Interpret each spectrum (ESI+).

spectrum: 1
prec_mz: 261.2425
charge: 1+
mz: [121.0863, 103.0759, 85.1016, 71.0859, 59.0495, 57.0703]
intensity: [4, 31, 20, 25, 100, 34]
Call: C15H33O3+; most likely C15H32O3 as [M+H]+. No structure assigned. (p = 0.96). RT = 5.6 min CE 35.
Structure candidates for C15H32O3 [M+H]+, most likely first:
- 1-[2-(2-methoxyethoxy)ethoxy]decane, CCCCCCCCCCOCCOCCOC 45%
- something else 55%

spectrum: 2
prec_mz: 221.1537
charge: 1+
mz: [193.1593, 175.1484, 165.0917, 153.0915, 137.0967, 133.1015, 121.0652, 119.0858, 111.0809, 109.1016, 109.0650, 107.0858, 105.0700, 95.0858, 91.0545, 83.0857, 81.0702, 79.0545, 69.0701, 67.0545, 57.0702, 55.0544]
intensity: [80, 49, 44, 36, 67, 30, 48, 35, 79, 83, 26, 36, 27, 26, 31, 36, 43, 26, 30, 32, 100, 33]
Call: The ion is C14H21O2+. (p = 1.00). RT = 5.6 min CE 35.

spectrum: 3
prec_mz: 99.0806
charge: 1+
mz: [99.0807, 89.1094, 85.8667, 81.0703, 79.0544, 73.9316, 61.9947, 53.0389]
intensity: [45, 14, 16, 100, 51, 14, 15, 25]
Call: The ion is C6H11O+. (p = 1.00). RT = 5.6 min CE 35.
Structure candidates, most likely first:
- Cyclohexane-1,2-diol, OC1CCCCC1O as [M+H-H2O]+ 16%
- Cyclohexanone, O=C1CCCCC1 as [M+H]+ 13%
- 5-Hexene-2-one, C=CCCC(C)=O as [M+H]+ 4%
- something else 67%

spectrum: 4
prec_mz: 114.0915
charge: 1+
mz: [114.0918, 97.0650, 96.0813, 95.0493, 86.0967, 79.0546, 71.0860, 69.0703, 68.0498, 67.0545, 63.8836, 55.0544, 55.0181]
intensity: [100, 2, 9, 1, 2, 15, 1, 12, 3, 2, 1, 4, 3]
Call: The ion is C6H12NO+. (p = 1.00). RT = 5.6 min CE 35.

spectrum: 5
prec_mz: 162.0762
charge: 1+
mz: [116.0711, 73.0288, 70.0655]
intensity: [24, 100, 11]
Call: Peaks explained: 116.0711 C5H10NO2+, 73.0288 C3H5O2+. The ion is C6H12NO4+. (p = 0.99). RT = 5.6 min CE 35.

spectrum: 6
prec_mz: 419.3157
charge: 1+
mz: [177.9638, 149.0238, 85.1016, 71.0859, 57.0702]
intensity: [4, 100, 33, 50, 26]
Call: Ion C26H43O4+; neutral C26H42O4, RDBE 6; structure open. RT = 5.6 min CE 35.

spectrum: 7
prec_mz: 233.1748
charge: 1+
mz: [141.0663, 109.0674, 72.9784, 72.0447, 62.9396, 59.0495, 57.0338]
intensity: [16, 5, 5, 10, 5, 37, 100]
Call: The ion is C12H25O4+. (p = 0.98). RT = 5.6 min CE 35.
Structure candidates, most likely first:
- C=CCOCC(C)OCC(C)OCC(C)O as [M+H]+ 5%
- Tetrapropylene glycol, CC(O)COC(C)COC(C)COC(C)CO as [M+H-H2O]+ 5%
- something else 90%

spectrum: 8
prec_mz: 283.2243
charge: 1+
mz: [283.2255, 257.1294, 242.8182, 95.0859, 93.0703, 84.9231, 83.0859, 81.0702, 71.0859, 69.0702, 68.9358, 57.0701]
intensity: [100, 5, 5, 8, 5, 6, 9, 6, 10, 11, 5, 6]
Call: C15H32NaO3+; most likely C15H32O3 as [M+Na]+. No structure assigned. Likely class: Organooxygen compounds. This ion alone may not settle the call. (p = 0.90). RT = 5.6 min CE 35.

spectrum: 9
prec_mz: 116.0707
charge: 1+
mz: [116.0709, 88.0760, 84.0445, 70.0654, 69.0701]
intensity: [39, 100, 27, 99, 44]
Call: The ion is C5H10NO2+. Likely class: Carboxylic acids and derivatives. (p = 1.00). RT = 5.6 min CE 35.

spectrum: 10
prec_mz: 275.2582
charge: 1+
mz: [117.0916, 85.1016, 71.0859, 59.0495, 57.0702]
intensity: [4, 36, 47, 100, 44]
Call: Assigned ions: 85.1016 C6H13+, 71.0859 C5H11+, 59.0495 C3H7O+, 57.0702 C4H9+. C16H35O3+; most likely C16H34O3 as [M+H]+. No structure assigned. (p = 0.99). RT = 5.7 min CE 35.
Structure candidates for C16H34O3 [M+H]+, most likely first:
- 1-(1-decoxypropan-2-yloxy)propan-2-ol, CCCCCCCCCCOCC(C)OCC(C)O 11%
- CC(C)CCCC(C)CCOCC(C)OCC(C)O (in silico) 8%
- something else 81%

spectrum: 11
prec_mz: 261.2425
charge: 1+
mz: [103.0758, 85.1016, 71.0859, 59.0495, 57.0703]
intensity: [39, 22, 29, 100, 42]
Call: Peaks explained: 103.0758 C5H11O2+, 85.1016 C6H13+, 71.0859 C5H11+, 59.0495 C3H7O+, 57.0703 C4H9+. C15H33O3+; most likely C15H32O3 as [M+H]+. No structure assigned. (p = 0.97). RT = 5.7 min CE 35.
Structure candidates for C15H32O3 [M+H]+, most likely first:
- 1-[2-(2-methoxyethoxy)ethoxy]decane, CCCCCCCCCCOCCOCCOC 45%
- something else 55%

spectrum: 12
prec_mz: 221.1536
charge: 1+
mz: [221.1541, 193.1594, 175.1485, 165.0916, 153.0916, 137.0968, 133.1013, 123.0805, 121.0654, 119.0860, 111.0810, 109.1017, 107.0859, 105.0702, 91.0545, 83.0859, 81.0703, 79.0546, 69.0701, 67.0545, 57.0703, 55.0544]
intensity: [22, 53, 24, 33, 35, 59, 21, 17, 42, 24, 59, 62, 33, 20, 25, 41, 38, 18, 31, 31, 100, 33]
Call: The ion is C14H21O2+. (p = 1.00). RT = 5.7 min CE 35.

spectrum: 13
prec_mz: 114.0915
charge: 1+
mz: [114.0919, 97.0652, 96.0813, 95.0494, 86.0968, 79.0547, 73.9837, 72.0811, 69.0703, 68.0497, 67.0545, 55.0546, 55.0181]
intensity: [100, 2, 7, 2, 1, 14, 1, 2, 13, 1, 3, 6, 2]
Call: The ion is C6H12NO+. (p = 1.00). RT = 5.7 min CE 35.

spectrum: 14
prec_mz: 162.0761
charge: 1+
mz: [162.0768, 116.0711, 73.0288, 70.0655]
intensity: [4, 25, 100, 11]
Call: Main product ions: 116.0711 C5H10NO2+, 73.0288 C3H5O2+, 70.0655 C4H8N+. The ion is C6H12NO4+. (p = 0.99). RT = 5.7 min CE 35.

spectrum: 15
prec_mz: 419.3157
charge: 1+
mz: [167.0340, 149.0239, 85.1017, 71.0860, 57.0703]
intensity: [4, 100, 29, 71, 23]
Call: Level 4: C26H42O4 | [M+H]+. RT = 5.7 min CE 35.

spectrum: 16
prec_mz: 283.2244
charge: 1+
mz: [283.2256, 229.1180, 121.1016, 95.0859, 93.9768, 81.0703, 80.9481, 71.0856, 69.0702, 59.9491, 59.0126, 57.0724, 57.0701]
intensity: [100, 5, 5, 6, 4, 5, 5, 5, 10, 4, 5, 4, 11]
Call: C15H32NaO3+; most likely C15H32O3 as [M+Na]+. No structure assigned. This ion alone may not settle the call. (p = 0.90). RT = 5.7 min CE 35.

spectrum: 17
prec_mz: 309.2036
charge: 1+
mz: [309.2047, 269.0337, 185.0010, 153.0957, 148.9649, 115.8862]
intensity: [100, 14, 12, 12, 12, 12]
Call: No annotation. RT = 5.7 min CE 35.

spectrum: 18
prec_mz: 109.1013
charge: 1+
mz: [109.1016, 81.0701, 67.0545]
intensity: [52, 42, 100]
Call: Main product ions: 81.0701 C6H9+, 67.0545 C5H7+. The ion is C8H13+. Possibly formed in the source. (p = 1.00). RT = 5.7 min CE 35.

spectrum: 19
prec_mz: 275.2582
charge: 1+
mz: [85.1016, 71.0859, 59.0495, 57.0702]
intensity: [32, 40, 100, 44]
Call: C16H35O3+; most likely C16H34O3 as [M+H]+. No structure assigned. (p = 0.99). RT = 5.8 min CE 35.
Structure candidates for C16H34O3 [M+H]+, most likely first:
- 1-(1-decoxypropan-2-yloxy)propan-2-ol, CCCCCCCCCCOCC(C)OCC(C)O 11%
- CC(C)CCCC(C)CCOCC(C)OCC(C)O (in silico) 8%
- something else 81%

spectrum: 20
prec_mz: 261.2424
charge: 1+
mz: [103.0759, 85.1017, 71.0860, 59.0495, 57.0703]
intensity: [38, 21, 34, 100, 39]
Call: Peaks explained: 103.0759 C5H11O2+, 59.0495 C3H7O+, 57.0703 C4H9+. C15H33O3+; most likely C15H32O3 as [M+H]+. No structure assigned. (p = 0.97). RT = 5.8 min CE 35.
Structure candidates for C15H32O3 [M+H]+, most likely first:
- 1-[2-(2-methoxyethoxy)ethoxy]decane, CCCCCCCCCCOCCOCCOC 45%
- something else 55%

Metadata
Organism: Vibrio cholerae
Acquired on: Thermo Fusion Orbitrap
Material: bacterial cells
Method: rp pos
Strain: N16961 background
Sample: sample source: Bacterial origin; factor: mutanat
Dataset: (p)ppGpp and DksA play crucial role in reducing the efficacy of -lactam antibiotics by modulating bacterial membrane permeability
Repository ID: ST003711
